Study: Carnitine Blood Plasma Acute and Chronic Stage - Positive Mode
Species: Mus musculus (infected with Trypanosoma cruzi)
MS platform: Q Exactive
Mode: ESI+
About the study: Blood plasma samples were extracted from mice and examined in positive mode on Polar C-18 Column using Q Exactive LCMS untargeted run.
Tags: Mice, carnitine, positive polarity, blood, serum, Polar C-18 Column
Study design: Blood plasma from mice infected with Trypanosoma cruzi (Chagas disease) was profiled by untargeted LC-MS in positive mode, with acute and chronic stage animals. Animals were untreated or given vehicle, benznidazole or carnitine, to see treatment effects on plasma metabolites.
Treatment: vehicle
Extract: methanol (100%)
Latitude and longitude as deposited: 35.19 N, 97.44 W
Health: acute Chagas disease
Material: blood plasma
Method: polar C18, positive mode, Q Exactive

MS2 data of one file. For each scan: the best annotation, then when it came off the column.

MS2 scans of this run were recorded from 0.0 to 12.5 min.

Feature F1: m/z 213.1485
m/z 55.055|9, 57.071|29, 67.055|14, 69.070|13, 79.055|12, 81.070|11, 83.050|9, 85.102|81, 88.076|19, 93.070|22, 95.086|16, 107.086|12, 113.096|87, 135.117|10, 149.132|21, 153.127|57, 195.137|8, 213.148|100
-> Composition C12H21O3+; not identified further. Observed at 4.74 min.
Assigned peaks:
  m/z 55.055 C4H7+
  m/z 57.071 C4H9+
  m/z 67.055 C5H7+
  m/z 69.070 C5H9+
  m/z 79.055 C6H7+
  m/z 81.070 C6H9+
  m/z 83.050 C5H7O+
  m/z 85.102 C6H13+
  m/z 93.070 C7H9+
  m/z 95.086 C7H11+
  m/z 107.086 C8H11+
  m/z 113.096 C7H13O+
  m/z 135.117 C10H15+
  m/z 149.132 C11H17+
  m/z 153.127 C10H17O+
  m/z 213.148 C12H21O3+ precursor

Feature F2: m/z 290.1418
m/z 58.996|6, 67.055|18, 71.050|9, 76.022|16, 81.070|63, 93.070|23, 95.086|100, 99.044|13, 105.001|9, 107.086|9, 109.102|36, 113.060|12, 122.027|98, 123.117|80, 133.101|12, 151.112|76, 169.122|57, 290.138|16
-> Best ion formula, uncertain: C13H24NO4S+. Observed at 3.54 min.
Assigned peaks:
  m/z 58.996 C2H3S+
  m/z 67.055 C5H7+
  m/z 71.050 C4H7O+
  m/z 76.022 C2H6NS+
  m/z 81.070 C6H9+
  m/z 93.070 C7H9+
  m/z 95.086 C7H11+
  m/z 99.044 C5H7O2+
  m/z 105.001 C3H5O2S+
  m/z 107.086 C8H11+
  m/z 109.102 C8H13+
  m/z 113.060 C6H9O2+
  m/z 122.027 C3H8NO2S+
  m/z 123.117 C9H15+
  m/z 133.101 C10H13+
  m/z 151.112 C10H15O+
  m/z 169.122 C10H17O2+

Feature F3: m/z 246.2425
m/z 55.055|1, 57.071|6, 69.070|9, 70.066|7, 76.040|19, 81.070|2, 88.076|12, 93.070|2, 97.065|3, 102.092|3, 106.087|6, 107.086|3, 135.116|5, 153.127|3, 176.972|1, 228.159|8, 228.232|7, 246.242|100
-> Composition C14H32NO2+; not identified further. Class: Fatty Acyls. Observed at 4.63 min.
Assigned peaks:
  m/z 55.055 C4H7+
  m/z 57.071 C4H9+
  m/z 69.070 C5H9+
  m/z 81.070 C6H9+
  m/z 93.070 C7H9+
  m/z 97.065 C6H9O+
  m/z 107.086 C8H11+
  m/z 135.116 C10H15+
  m/z 228.232 C14H30NO+
  m/z 246.242 C14H32NO2+ precursor

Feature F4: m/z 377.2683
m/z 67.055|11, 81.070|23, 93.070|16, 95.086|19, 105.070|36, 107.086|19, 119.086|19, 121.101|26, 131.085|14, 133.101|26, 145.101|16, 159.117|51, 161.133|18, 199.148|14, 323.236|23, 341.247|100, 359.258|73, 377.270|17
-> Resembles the [M+H-H2O]+ spectrum of cholic acid (CC(CCC(=O)O)C1CCC2C3C(O)CC4CC(O)CCC4(C)C3CC(O)C12C, m/z 391.2843); the precursor differs by -CH2. 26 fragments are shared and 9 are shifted. Ion formula C23H37O4+. The link is tentative. Observed at 4.83 min.
Assigned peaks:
  m/z 67.055 C5H7+
  m/z 81.070 C6H9+
  m/z 93.070 C7H9+
  m/z 95.086 C7H11+
  m/z 105.070 C8H9+
  m/z 107.086 C8H11+
  m/z 119.086 C9H11+
  m/z 121.101 C9H13+
  m/z 131.085 C10H11+
  m/z 133.101 C10H13+
  m/z 145.101 C11H13+
  m/z 159.117 C12H15+
  m/z 161.133 C12H17+
  m/z 199.148 C15H19+
  m/z 341.247 C23H33O2+
  m/z 359.258 C23H35O3+
  m/z 377.270 C23H37O4+ precursor

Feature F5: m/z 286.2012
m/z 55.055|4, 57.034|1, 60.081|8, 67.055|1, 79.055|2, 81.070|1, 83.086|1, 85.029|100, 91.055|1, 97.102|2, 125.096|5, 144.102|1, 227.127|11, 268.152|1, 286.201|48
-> Composition C15H28NO4+; not identified further. Class: Fatty Acyls. Observed at 3.93 min.
Assigned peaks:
  m/z 60.081 C3H10N+
  m/z 85.029 C4H5O2+
  m/z 125.096 C8H13O+
  m/z 286.201 C15H28NO4+ precursor

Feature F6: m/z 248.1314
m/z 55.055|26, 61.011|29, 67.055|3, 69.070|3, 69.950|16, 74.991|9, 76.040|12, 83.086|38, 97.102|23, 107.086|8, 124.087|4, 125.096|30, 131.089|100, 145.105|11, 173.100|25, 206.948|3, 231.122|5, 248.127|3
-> C11H22NO3S+; most likely C11H21NO3S as [M+H]+. No structure assigned. Class: Carboxylic acids and derivatives. Observed at 4.83 min.
Candidates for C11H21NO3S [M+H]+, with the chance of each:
  CCCCCC(CC(=O)NCC(=O)O)SC (in silico) (0.17)
  not listed (0.83)
Assigned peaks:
  m/z 55.055 C4H7+
  m/z 61.011 C2H5S+
  m/z 74.991 C2H3OS+
  m/z 76.040 C2H6NO2+
  m/z 83.086 C6H11+
  m/z 97.102 C7H13+
  m/z 107.086 C8H11+
  m/z 125.096 C8H13O+
  m/z 131.089 C7H15S+
  m/z 145.105 C8H17S+
  m/z 173.100 C9H17OS+

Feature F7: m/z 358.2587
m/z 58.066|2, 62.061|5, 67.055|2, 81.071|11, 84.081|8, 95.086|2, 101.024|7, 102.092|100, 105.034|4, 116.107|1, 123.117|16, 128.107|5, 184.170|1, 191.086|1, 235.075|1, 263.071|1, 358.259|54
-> Best ion formula, uncertain: C19H36NO5+. Observed at 4.08 min.
Candidates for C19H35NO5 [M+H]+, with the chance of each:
  CCCCOC(=O)CCC(=O)OC1CC(C)(C)N(CCO)C(C)(C)C1 (in silico) (0.12)
  not listed (0.88)
Assigned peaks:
  m/z 62.061 C2H8NO+
  m/z 81.071 C6H9+
  m/z 84.081 C5H10N+
  m/z 101.024 C4H5O3+
  m/z 102.092 C5H12NO+
  m/z 105.034 C7H5O+
  m/z 123.117 C9H15+
  m/z 128.107 C7H14NO+
  m/z 358.259 C19H36NO5+ precursor

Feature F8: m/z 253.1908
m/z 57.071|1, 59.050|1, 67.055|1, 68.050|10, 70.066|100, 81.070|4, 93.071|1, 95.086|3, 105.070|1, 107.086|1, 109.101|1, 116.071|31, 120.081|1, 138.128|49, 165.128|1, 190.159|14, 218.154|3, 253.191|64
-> Best ion formula, uncertain: C14H25N2O2+. Class: Carboxylic acids and derivatives. Observed at 4.36 min.
Assigned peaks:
  m/z 68.050 C4H6N+
  m/z 70.066 C4H8N+
  m/z 116.071 C5H10NO2+
  m/z 138.128 C9H16N+
  m/z 190.159 C13H20N+
  m/z 253.191 C14H25N2O2+ precursor

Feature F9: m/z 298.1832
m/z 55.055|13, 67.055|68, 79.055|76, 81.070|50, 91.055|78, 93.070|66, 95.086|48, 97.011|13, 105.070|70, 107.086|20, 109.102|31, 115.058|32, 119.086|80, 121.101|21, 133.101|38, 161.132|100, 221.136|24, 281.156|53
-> Formula only (level 4): ion C16H28NO2S+; adduct uncertain. Observed at 4.90 min.
Assigned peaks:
  m/z 55.055 C4H7+
  m/z 67.055 C5H7+
  m/z 79.055 C6H7+
  m/z 81.070 C6H9+
  m/z 91.055 C7H7+
  m/z 93.070 C7H9+
  m/z 95.086 C7H11+
  m/z 97.011 C5H5S+
  m/z 105.070 C8H9+
  m/z 107.086 C8H11+
  m/z 109.102 C8H13+
  m/z 115.058 C6H11S+
  m/z 119.086 C9H11+
  m/z 121.101 C9H13+
  m/z 133.101 C10H13+
  m/z 161.132 C12H17+

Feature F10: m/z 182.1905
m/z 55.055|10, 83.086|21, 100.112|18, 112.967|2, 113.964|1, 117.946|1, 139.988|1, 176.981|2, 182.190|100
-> Composition C12H24N+; not identified further. Class: Organonitrogen compounds. Observed at 3.47 min.
Assigned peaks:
  m/z 55.055 C4H7+
  m/z 83.086 C6H11+
  m/z 100.112 C6H14N+
  m/z 182.190 C12H24N+ precursor

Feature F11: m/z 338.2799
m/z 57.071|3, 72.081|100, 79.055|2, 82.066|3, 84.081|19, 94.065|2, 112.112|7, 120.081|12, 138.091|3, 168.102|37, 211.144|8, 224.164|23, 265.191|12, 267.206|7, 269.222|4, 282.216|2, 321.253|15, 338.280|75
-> Composition C19H36N3O2+; not identified further. Observed at 3.68 min.
Assigned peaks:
  m/z 72.081 C4H10N+
  m/z 84.081 C5H10N+
  m/z 112.112 C7H14N+
  m/z 120.081 C8H10N+
  m/z 168.102 C9H14NO2+
  m/z 224.164 C13H22NO2+
  m/z 265.191 C15H25N2O2+
  m/z 269.222 C15H29N2O2+
  m/z 321.253 C19H33N2O2+
  m/z 338.280 C19H36N3O2+ precursor

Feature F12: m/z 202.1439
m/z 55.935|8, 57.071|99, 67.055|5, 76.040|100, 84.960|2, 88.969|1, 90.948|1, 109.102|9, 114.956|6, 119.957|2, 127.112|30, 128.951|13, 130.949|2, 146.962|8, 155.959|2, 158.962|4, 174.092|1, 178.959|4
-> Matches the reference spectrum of Capryloylglycine. Formula C10H19NO3, ion [M+H]+, structure CCCCCCCC(O)=NCC(=O)O. Isomers are not excluded. Class: Organic acids and derivatives > Carboxylic acids and derivatives. Observed at 4.57 min.
Assigned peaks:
  m/z 57.071 C4H9+
  m/z 67.055 C5H7+
  m/z 76.040 C2H6NO2+
  m/z 109.102 C8H13+
  m/z 127.112 C8H15O+

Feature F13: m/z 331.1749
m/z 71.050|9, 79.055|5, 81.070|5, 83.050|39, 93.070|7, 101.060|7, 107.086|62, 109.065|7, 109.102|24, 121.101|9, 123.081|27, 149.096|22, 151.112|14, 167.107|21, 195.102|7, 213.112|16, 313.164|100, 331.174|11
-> Composition C16H27O7+; not identified further. Observed at 4.12 min.
Assigned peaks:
  m/z 71.050 C4H7O+
  m/z 79.055 C6H7+
  m/z 81.070 C6H9+
  m/z 83.050 C5H7O+
  m/z 93.070 C7H9+
  m/z 101.060 C5H9O2+
  m/z 107.086 C8H11+
  m/z 109.065 C7H9O+
  m/z 109.102 C8H13+
  m/z 121.101 C9H13+
  m/z 123.081 C8H11O+
  m/z 149.096 C10H13O+
  m/z 151.112 C10H15O+
  m/z 167.107 C10H15O2+
  m/z 195.102 C11H15O3+
  m/z 213.112 C11H17O4+
  m/z 313.164 C16H25O6+
  m/z 331.174 C16H27O7+ precursor

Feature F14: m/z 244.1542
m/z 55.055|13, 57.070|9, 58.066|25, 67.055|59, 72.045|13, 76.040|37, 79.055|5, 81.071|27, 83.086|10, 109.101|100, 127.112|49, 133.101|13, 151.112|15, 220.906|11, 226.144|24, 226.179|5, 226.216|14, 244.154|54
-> Composition C12H22NO4+; not identified further. Class: Carboxylic acids and derivatives. Observed at 4.32 min.
Assigned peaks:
  m/z 55.055 C4H7+
  m/z 57.070 C4H9+
  m/z 58.066 C3H8N+
  m/z 67.055 C5H7+
  m/z 72.045 C3H6NO+
  m/z 76.040 C2H6NO2+
  m/z 79.055 C6H7+
  m/z 81.071 C6H9+
  m/z 83.086 C6H11+
  m/z 109.101 C8H13+
  m/z 127.112 C8H15O+
  m/z 133.101 C10H13+
  m/z 151.112 C10H15O+
  m/z 226.144 C12H20NO3+
  m/z 244.154 C12H22NO4+ precursor

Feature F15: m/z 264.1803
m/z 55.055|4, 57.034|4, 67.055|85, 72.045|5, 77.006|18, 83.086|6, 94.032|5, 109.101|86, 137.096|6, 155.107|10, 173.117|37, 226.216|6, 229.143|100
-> Composition C12H26NO5+; not identified further. Class: Glycerolipids. Observed at 3.86 min.
Assigned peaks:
  m/z 55.055 C4H7+
  m/z 57.034 C3H5O+
  m/z 67.055 C5H7+
  m/z 83.086 C6H11+
  m/z 109.101 C8H13+
  m/z 137.096 C9H13O+
  m/z 155.107 C9H15O2+
  m/z 173.117 C9H17O3+
  m/z 229.143 C12H21O4+

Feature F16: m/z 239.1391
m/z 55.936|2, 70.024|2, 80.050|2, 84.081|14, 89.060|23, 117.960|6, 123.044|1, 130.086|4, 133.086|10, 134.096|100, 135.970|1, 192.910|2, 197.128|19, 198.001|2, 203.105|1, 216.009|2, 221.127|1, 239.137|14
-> C12H19N2O3+; most likely C12H18N2O3 as [M+H]+. No structure assigned. Class: Carboxylic acids and derivatives. Observed at 3.73 min.
Candidates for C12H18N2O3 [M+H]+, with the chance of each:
  CC(=O)NC(CCCCn1cccc1)C(=O)O (in silico) (0.20)
  not listed (0.80)
Assigned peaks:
  m/z 84.081 C5H10N+
  m/z 130.086 C6H12NO2+
  m/z 134.096 C9H12N+
  m/z 197.128 C10H17N2O2+
  m/z 239.137 C12H19N2O3+ precursor

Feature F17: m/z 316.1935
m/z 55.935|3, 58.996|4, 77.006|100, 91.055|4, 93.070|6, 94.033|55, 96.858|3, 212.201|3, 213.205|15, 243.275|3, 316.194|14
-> Composition C16H30NO3S+; not identified further. Observed at 4.67 min.
Assigned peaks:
  m/z 77.006 C2H5OS+
  m/z 91.055 C7H7+
  m/z 93.070 C7H9+
  m/z 94.033 C2H8NOS+
  m/z 316.194 C16H30NO3S+ precursor

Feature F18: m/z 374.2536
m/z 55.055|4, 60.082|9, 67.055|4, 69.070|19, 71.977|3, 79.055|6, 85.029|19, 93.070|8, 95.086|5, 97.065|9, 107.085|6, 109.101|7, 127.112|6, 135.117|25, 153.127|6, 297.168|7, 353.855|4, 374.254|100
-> Level 3: CAR 12:1;O2 | C19H35NO6 | [M+H]+. Observed at 4.05 min.
Assigned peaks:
  m/z 55.055 C4H7+
  m/z 60.082 C3H10N+
  m/z 67.055 C5H7+
  m/z 69.070 C5H9+
  m/z 79.055 C6H7+
  m/z 85.029 C4H5O2+
  m/z 93.070 C7H9+
  m/z 95.086 C7H11+
  m/z 97.065 C6H9O+
  m/z 107.085 C8H11+
  m/z 109.101 C8H13+
  m/z 127.112 C8H15O+
  m/z 135.117 C10H15+
  m/z 153.127 C10H17O+
  m/z 374.254 C19H36NO6+ precursor

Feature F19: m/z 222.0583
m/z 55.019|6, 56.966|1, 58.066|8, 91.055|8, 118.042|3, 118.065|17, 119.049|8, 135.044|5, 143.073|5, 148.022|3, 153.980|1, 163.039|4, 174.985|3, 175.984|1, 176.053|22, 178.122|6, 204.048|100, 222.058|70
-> C11H12NO2S+; most likely C11H11NO2S as [M+H]+. No structure assigned. Observed at 4.00 min.
Candidates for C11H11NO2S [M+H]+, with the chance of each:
  4-(1,3-benzothiazol-2-yl)butanoic acid, O=C(O)CCCc1nc2ccccc2s1 (0.20)
  not listed (0.80)
Assigned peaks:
  m/z 55.019 C3H3O+
  m/z 58.066 C3H8N+
  m/z 91.055 C7H7+
  m/z 118.065 C8H8N+
  m/z 119.049 C8H7O+
  m/z 135.044 C8H7O2+
  m/z 176.053 C10H10NS+
  m/z 204.048 C11H10NOS+
  m/z 222.058 C11H12NO2S+ precursor

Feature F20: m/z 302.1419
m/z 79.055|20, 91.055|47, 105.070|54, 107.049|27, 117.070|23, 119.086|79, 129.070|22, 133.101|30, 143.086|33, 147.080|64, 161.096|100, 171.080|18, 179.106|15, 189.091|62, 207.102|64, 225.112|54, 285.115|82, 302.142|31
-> Composition C14H24NO4S+; not identified further. Observed at 3.50 min.
Assigned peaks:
  m/z 79.055 C6H7+
  m/z 91.055 C7H7+
  m/z 105.070 C8H9+
  m/z 107.049 C7H7O+
  m/z 117.070 C9H9+
  m/z 119.086 C9H11+
  m/z 129.070 C10H9+
  m/z 133.101 C10H13+
  m/z 143.086 C11H11+
  m/z 147.080 C10H11O+
  m/z 161.096 C11H13O+
  m/z 171.080 C12H11O+
  m/z 179.106 C11H15O2+
  m/z 189.091 C12H13O2+
  m/z 207.102 C12H15O3+
  m/z 225.112 C12H17O4+
  m/z 285.115 C14H21O4S+
  m/z 302.142 C14H24NO4S+ precursor

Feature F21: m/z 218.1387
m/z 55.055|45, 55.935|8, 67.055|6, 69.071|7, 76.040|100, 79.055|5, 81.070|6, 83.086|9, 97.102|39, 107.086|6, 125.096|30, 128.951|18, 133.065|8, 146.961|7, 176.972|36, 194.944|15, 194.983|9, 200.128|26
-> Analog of 3-hydroxynonanoyl glycine (CCCCCCC(O)CC(=O)NCC(=O)O); mass difference -14.0157, -CH2. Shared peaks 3, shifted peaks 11. Ion C10H20NO4+, neutral C10H19NO4. The scaffold is a hypothesis. Observed at 3.52 min.
Assigned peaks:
  m/z 55.055 C4H7+
  m/z 67.055 C5H7+
  m/z 69.071 C5H9+
  m/z 76.040 C2H6NO2+
  m/z 79.055 C6H7+
  m/z 81.070 C6H9+
  m/z 83.086 C6H11+
  m/z 97.102 C7H13+
  m/z 107.086 C8H11+
  m/z 125.096 C8H13O+
  m/z 200.128 C10H18NO3+

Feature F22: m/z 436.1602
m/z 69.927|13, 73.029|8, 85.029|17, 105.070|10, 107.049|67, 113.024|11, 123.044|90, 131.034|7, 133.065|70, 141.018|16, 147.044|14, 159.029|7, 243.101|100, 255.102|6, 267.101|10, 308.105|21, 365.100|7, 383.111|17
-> Composition C21H26NO9+; not identified further. Class: Isoflavonoids. Observed at 3.85 min.
Assigned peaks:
  m/z 73.029 C3H5O2+
  m/z 85.029 C4H5O2+
  m/z 105.070 C8H9+
  m/z 107.049 C7H7O+
  m/z 113.024 C5H5O3+
  m/z 123.044 C7H7O2+
  m/z 131.034 C5H7O4+
  m/z 133.065 C9H9O+
  m/z 141.018 C6H5O4+
  m/z 147.044 C9H7O2+
  m/z 159.029 C6H7O5+
  m/z 243.101 C15H15O3+
  m/z 255.102 C16H15O3+
  m/z 267.101 C17H15O3+
  m/z 308.105 C19H16O4+•

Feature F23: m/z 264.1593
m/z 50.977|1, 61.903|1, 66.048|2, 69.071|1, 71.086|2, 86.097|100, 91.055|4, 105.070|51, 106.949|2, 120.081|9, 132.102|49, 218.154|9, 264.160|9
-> C15H22NO3+; most likely C15H21NO3 as [M+H]+. No structure assigned. Class: Carboxylic acids and derivatives. Observed at 5.02 min.
Assigned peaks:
  m/z 86.097 C5H12N+
  m/z 105.070 C8H9+
  m/z 120.081 C8H10N+
  m/z 132.102 C6H14NO2+
  m/z 218.154 C14H20NO+
  m/z 264.160 C15H22NO3+ precursor

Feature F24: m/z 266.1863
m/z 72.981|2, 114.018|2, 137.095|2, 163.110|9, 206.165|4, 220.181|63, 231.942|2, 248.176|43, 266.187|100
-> C14H24N3O2+; most likely C14H23N3O2 as [M+H]+. No structure assigned. Observed at 4.07 min.
Assigned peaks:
  m/z 163.110 C9H13N3+•
  m/z 206.165 C12H20N3+
  m/z 220.181 C13H22N3+
  m/z 248.176 C14H22N3O+
  m/z 266.187 C14H24N3O2+ precursor

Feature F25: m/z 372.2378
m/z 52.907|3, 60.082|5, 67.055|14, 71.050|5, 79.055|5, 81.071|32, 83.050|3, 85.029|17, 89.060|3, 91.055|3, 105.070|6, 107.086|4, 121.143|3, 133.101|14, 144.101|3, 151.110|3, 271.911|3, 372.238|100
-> Lipid: CAR 12:2;O2 (C19H33NO6, [M+H]+). Observed at 3.62 min.
Assigned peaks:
  m/z 60.082 C3H10N+
  m/z 67.055 C5H7+
  m/z 71.050 C4H7O+
  m/z 79.055 C6H7+
  m/z 81.071 C6H9+
  m/z 83.050 C5H7O+
  m/z 85.029 C4H5O2+
  m/z 89.060 C4H9O2+
  m/z 91.055 C7H7+
  m/z 105.070 C8H9+
  m/z 107.086 C8H11+
  m/z 133.101 C10H13+
  m/z 144.101 C7H14NO2+
  m/z 372.238 C19H34NO6+ precursor

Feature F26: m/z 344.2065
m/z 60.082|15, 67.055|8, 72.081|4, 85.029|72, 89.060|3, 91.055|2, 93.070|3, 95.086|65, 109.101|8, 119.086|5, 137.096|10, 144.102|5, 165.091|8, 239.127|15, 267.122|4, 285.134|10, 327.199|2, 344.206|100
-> acylcarnitine; CAR 10:2;O2; C17H29NO6; [M+H]+. Observed at 3.44 min.
Assigned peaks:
  m/z 60.082 C3H10N+
  m/z 67.055 C5H7+
  m/z 72.081 C4H10N+
  m/z 85.029 C4H5O2+
  m/z 89.060 C4H9O2+
  m/z 95.086 C7H11+
  m/z 109.101 C8H13+
  m/z 119.086 C9H11+
  m/z 137.096 C9H13O+
  m/z 144.102 C7H14NO2+
  m/z 165.091 C10H13O2+
  m/z 267.122 C14H19O5+
  m/z 285.134 C14H21O6+
  m/z 344.206 C17H30NO6+ precursor
